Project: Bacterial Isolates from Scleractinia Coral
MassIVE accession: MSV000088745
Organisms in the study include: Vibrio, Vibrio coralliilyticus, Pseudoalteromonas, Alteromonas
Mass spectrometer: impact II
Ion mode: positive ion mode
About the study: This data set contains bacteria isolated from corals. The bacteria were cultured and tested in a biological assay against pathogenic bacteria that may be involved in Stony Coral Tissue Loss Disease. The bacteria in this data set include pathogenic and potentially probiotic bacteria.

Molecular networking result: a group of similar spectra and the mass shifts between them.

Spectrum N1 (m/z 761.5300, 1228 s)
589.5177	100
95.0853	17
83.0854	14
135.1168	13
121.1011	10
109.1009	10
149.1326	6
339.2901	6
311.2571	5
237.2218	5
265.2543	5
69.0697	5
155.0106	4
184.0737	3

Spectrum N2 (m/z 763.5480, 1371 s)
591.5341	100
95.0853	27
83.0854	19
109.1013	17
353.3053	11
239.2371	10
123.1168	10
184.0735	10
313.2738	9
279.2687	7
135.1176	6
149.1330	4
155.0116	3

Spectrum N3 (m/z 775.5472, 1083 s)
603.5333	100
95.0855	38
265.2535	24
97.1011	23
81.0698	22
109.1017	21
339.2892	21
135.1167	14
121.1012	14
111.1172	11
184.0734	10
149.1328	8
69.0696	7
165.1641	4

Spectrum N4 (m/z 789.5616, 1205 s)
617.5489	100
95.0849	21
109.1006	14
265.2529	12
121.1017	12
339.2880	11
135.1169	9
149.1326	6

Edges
N3 vs N1: delta m/z 14.0173, +CH2
N2 vs N1: delta m/z 2.0180, +H2
N4 vs N1: delta m/z 28.0317, +C2H4

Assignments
N3: Likely formula C42H79O10P ([M+H]+, ion C42H80O10P+). Class: Glycerophospholipids.
N1: Likely formula C41H77O10P ([M+H]+, ion C41H78O10P+). Class: Glycerophospholipids.
N2: Likely formula C41H79O10P ([M+H]+, ion C41H80O10P+). Class: Glycerophospholipids.
N4: Likely formula C43H81O10P ([M+H]+, ion C43H82O10P+). Class: Glycerophospholipids.
